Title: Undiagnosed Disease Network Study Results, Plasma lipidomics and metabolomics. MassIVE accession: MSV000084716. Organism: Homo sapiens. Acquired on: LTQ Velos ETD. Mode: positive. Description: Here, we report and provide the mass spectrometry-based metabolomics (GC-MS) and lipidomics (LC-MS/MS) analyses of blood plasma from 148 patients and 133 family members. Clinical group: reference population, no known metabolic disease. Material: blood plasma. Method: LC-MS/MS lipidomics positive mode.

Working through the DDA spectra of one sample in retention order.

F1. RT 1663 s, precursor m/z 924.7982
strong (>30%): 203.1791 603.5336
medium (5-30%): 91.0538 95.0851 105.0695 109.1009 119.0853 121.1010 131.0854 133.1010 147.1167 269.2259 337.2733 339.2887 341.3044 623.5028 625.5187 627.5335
Level 3: TG 56:6 | C59H102O6 | [M+NH4]+. Only the total of carbons and double bonds is known.
Peak formulas, by exact mass: 627.5335 = C41H71O4+; 625.5187 = C41H69O4+; 623.5028 = C41H67O4+; 603.5336 = C39H71O4+; 341.3044 = C21H41O3+; 339.2887 = C21H39O3+; 337.2733 = C21H37O3+; 269.2259 = C20H29+; 203.1791 = C15H23+; 147.1167 = C11H15+; 133.1010 = C10H13+; 131.0854 = C10H11+; 121.1010 = C9H13+; 119.0853 = C9H11+; 109.1009 = C8H13+; 105.0695 = C8H9+; 95.0851 = C7H11+; 91.0538 = C7H7+

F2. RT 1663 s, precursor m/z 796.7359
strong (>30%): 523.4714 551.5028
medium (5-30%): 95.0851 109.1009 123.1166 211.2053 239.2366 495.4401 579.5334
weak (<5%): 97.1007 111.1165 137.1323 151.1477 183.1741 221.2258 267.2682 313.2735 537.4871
Lipid: TG 46:0 (C49H94O6, [M+NH4]+).
Peak formulas, by exact mass: 579.5334 = C37H71O4+; 551.5028 = C35H67O4+; 523.4714 = C33H63O4+; 495.4401 = C31H59O4+; 239.2366 = C16H31O+; 211.2053 = C14H27O+; 123.1166 = C9H15+; 109.1009 = C8H13+; 97.1007 = C7H13+; 95.0851 = C7H11+

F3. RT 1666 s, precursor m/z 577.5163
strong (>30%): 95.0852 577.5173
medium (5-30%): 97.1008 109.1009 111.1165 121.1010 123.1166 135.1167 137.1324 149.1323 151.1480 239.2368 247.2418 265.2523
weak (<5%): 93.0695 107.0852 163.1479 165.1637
The ion is C37H69O4+. Likely class: Glycerolipids. (p = 1.00).
Peak formulas, by exact mass: 577.5173 = C37H69O4+ precursor; 265.2523 = C18H33O+; 247.2418 = C18H31+; 239.2368 = C16H31O+; 165.1637 = C12H21+; 163.1479 = C12H19+; 151.1480 = C11H19+; 149.1323 = C11H17+; 137.1324 = C10H17+; 135.1167 = C10H15+; 123.1166 = C9H15+; 121.1010 = C9H13+; 111.1165 = C8H15+; 109.1009 = C8H13+; 107.0852 = C8H11+; 97.1008 = C7H13+; 95.0852 = C7H11+; 93.0695 = C7H9+

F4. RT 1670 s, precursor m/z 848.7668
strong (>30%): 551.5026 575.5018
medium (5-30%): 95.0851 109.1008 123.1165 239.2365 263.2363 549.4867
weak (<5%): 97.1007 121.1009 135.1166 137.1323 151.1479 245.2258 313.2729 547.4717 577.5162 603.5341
Lipid: TG 50:2 (C53H98O6, [M+NH4]+). Only the total of carbons and double bonds is known.
Peak formulas, by exact mass: 575.5018 = C37H67O4+; 551.5026 = C35H67O4+; 549.4867 = C35H65O4+; 313.2729 = C19H37O3+; 263.2363 = C18H31O+; 239.2365 = C16H31O+; 123.1165 = C9H15+; 109.1008 = C8H13+; 95.0851 = C7H11+

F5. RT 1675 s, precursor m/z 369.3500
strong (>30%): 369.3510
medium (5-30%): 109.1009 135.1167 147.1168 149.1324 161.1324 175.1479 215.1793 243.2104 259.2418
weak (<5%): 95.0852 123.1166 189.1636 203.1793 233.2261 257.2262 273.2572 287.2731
The ion is C27H45+. Likely class: Steroids and steroid derivatives. (p = 1.00).
Peak formulas, by exact mass: 369.3510 = C27H45+ precursor; 287.2731 = C21H35+ (C6H10 lost); 273.2572 = C20H33+ (C7H12 lost); 259.2418 = C19H31+; 257.2262 = C19H29+; 243.2104 = C18H27+; 233.2261 = C17H29+; 215.1793 = C16H23+; 203.1793 = C15H23+; 189.1636 = C14H21+; 175.1479 = C13H19+; 161.1324 = C12H17+; 149.1324 = C11H17+; 147.1168 = C11H15+; 135.1167 = C10H15+; 123.1166 = C9H15+; 109.1009 = C8H13+; 95.0852 = C7H11+

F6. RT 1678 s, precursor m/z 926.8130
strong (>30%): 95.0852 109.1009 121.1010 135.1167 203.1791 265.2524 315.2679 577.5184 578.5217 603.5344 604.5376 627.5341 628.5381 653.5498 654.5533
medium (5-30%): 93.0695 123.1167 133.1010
Level 3: TG 56:5 | C59H104O6 | [M+NH4]+.
Peak formulas, by exact mass: 653.5498 = C43H73O4+; 627.5341 = C41H71O4+; 603.5344 = C39H71O4+; 577.5184 = C37H69O4+; 315.2679 = C22H35O+; 265.2524 = C18H33O+; 203.1791 = C15H23+; 135.1167 = C10H15+; 133.1010 = C10H13+; 123.1167 = C9H15+; 121.1010 = C9H13+; 109.1009 = C8H13+; 95.0852 = C7H11+; 93.0695 = C7H9+

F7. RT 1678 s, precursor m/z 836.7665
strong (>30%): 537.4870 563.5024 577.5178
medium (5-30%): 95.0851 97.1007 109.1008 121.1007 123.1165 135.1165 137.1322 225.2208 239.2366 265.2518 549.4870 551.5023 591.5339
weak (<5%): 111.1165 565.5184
[M+NH4]+ of TG 49:1, C52H98O6 (rule-based lipid annotation). Only the total of carbons and double bonds is known.
Peak formulas, by exact mass: 591.5339 = C38H71O4+; 577.5178 = C37H69O4+; 565.5184 = C36H69O4+; 563.5024 = C36H67O4+; 551.5023 = C35H67O4+; 549.4870 = C35H65O4+; 537.4870 = C34H65O4+; 265.2518 = C18H33O+; 239.2366 = C16H31O+; 225.2208 = C15H29O+; 137.1322 = C10H17+; 135.1165 = C10H15+; 123.1165 = C9H15+; 121.1007 = C9H13+; 111.1165 = C8H15+; 109.1008 = C8H13+; 97.1007 = C7H13+; 95.0851 = C7H11+

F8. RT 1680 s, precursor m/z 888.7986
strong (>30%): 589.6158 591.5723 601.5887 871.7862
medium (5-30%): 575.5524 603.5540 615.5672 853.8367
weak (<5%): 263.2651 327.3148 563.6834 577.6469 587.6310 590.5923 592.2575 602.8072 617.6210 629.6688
The ion is C56H106NO6+. Likely class: Glycerolipids. (p = 0.92).
Peak formulas, by exact mass: 603.5540 = C36H75O6+; 601.5887 = C41H77O2+; 591.5723 = C39H75O3+

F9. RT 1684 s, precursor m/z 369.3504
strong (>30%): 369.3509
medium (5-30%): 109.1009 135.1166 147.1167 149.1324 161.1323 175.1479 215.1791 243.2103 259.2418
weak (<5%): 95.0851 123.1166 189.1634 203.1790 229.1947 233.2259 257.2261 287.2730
The ion is C27H45+. Likely class: Steroids and steroid derivatives. (p = 1.00).
Peak formulas, by exact mass: 369.3509 = C27H45+ precursor; 287.2730 = C21H35+ (C6H10 lost); 259.2418 = C19H31+; 257.2261 = C19H29+; 243.2103 = C18H27+; 233.2259 = C17H29+; 229.1947 = C17H25+; 215.1791 = C16H23+; 203.1790 = C15H23+; 189.1634 = C14H21+; 175.1479 = C13H19+; 161.1323 = C12H17+; 149.1324 = C11H17+; 147.1167 = C11H15+; 135.1166 = C10H15+; 123.1166 = C9H15+; 109.1009 = C8H13+; 95.0851 = C7H11+

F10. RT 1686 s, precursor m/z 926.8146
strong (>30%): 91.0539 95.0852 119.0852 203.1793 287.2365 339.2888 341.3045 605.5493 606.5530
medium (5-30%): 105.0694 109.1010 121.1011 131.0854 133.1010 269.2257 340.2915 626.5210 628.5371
triacylglycerol; TG 56:5; C59H104O6; [M+NH4]+.
Peak formulas, by exact mass: 605.5493 = C39H73O4+; 341.3045 = C21H41O3+; 339.2888 = C21H39O3+; 287.2365 = C20H31O+; 269.2257 = C20H29+; 203.1793 = C15H23+; 133.1010 = C10H13+; 131.0854 = C10H11+; 121.1011 = C9H13+; 119.0852 = C9H11+; 109.1010 = C8H13+; 105.0694 = C8H9+; 95.0852 = C7H11+; 91.0539 = C7H7+

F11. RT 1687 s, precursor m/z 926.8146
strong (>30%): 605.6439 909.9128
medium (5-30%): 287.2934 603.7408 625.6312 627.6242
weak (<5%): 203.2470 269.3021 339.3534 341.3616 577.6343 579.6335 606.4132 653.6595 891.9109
The ion is C59H108NO6+. (p = 0.92).
Peak formulas, by exact mass: 287.2934 = C18H39O2+

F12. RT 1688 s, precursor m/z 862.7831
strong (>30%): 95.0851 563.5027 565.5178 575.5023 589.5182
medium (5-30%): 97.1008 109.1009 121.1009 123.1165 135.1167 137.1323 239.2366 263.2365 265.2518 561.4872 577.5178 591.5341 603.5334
[M+NH4]+ of TG 51:2, C54H100O6 (rule-based lipid annotation).
Peak formulas, by exact mass: 603.5334 = C39H71O4+; 591.5341 = C38H71O4+; 589.5182 = C38H69O4+; 577.5178 = C37H69O4+; 575.5023 = C37H67O4+; 565.5178 = C36H69O4+; 563.5027 = C36H67O4+; 561.4872 = C36H65O4+; 265.2518 = C18H33O+; 263.2365 = C18H31O+; 239.2366 = C16H31O+; 137.1323 = C10H17+; 135.1167 = C10H15+; 123.1165 = C9H15+; 121.1009 = C9H13+; 109.1009 = C8H13+; 97.1008 = C7H13+; 95.0851 = C7H11+

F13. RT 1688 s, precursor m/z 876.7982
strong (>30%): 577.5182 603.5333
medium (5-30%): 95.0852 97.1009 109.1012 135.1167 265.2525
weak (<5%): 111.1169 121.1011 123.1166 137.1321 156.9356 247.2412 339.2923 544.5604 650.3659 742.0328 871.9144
triacylglycerol; TG 52:2; C55H102O6; [M+NH4]+.
Peak formulas, by exact mass: 603.5333 = C39H71O4+; 577.5182 = C37H69O4+; 265.2525 = C18H33O+; 247.2412 = C18H31+; 135.1167 = C10H15+; 123.1166 = C9H15+; 121.1011 = C9H13+; 109.1012 = C8H13+; 97.1009 = C7H13+; 95.0852 = C7H11+

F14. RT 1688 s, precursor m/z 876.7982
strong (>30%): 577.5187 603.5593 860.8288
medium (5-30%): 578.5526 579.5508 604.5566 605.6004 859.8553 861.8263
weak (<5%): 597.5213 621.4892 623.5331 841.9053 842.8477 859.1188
The ion is C55H106NO6+. Likely class: Glycerolipids. (p = 0.98).
Peak formulas, by exact mass: 603.5593 = C39H73NO3+•; 577.5187 = C37H69O4+

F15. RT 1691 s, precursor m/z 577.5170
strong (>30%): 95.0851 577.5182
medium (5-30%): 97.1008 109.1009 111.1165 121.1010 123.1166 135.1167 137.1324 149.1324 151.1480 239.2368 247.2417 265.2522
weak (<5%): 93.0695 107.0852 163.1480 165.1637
The ion is C37H69O4+. Likely class: Glycerolipids. (p = 1.00).
Peak formulas, by exact mass: 577.5182 = C37H69O4+ precursor; 265.2522 = C18H33O+; 247.2417 = C18H31+; 239.2368 = C16H31O+; 165.1637 = C12H21+; 163.1480 = C12H19+; 151.1480 = C11H19+; 149.1324 = C11H17+; 137.1324 = C10H17+; 135.1167 = C10H15+; 123.1166 = C9H15+; 121.1010 = C9H13+; 111.1165 = C8H15+; 109.1009 = C8H13+; 107.0852 = C8H11+; 97.1008 = C7H13+; 95.0851 = C7H11+; 93.0695 = C7H9+

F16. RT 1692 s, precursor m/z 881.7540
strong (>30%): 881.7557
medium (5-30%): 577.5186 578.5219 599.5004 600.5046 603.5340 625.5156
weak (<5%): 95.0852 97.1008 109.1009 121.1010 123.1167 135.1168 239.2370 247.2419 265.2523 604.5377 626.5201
C55H102NaO6+; most likely C55H102O6 as [M+Na]+. No structure assigned. Likely class: Glycerolipids. (p = 0.94).
Peak formulas, by exact mass: 881.7557 = C55H102NaO6+ precursor; 625.5156 = C39H70NaO4+; 603.5340 = C39H71O4+; 577.5186 = C37H69O4+; 265.2523 = C18H33O+; 239.2370 = C16H31O+; 135.1168 = C10H15+; 109.1009 = C8H13+; 95.0852 = C7H11+

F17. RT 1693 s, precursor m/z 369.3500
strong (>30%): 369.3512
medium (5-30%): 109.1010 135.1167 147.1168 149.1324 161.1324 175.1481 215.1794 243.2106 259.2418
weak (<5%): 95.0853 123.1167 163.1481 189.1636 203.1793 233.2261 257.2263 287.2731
The ion is C27H45+. (p = 1.00).
Peak formulas, by exact mass: 369.3512 = C27H45+ precursor; 287.2731 = C21H35+ (C6H10 lost); 259.2418 = C19H31+; 257.2263 = C19H29+; 243.2106 = C18H27+; 233.2261 = C17H29+; 215.1794 = C16H23+; 203.1793 = C15H23+; 189.1636 = C14H21+; 175.1481 = C13H19+; 163.1481 = C12H19+; 161.1324 = C12H17+; 149.1324 = C11H17+; 147.1168 = C11H15+; 135.1167 = C10H15+; 123.1167 = C9H15+; 109.1010 = C8H13+; 95.0853 = C7H11+

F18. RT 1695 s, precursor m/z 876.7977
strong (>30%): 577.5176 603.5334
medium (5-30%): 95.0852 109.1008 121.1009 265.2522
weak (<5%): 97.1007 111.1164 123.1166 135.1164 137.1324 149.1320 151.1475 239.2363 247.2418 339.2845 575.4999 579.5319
Level 3: TG 52:2 | C55H102O6 | [M+NH4]+.
Peak formulas, by exact mass: 603.5334 = C39H71O4+; 579.5319 = C37H71O4+; 577.5176 = C37H69O4+; 265.2522 = C18H33O+; 247.2418 = C18H31+; 239.2363 = C16H31O+; 149.1320 = C11H17+; 121.1009 = C9H13+; 109.1008 = C8H13+; 95.0852 = C7H11+

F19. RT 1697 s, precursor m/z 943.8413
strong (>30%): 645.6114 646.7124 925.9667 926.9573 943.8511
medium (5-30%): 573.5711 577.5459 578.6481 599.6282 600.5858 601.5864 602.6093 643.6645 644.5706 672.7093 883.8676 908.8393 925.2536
Unassigned.

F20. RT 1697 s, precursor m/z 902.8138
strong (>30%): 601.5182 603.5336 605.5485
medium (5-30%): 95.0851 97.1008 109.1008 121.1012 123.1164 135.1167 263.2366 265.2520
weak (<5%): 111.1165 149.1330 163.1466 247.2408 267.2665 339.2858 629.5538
Lipid: TG 54:3 (C57H104O6, [M+NH4]+).
Peak formulas, by exact mass: 605.5485 = C39H73O4+; 603.5336 = C39H71O4+; 601.5182 = C39H69O4+; 265.2520 = C18H33O+; 263.2366 = C18H31O+; 135.1167 = C10H15+; 123.1164 = C9H15+; 121.1012 = C9H13+; 109.1008 = C8H13+; 97.1008 = C7H13+; 95.0851 = C7H11+
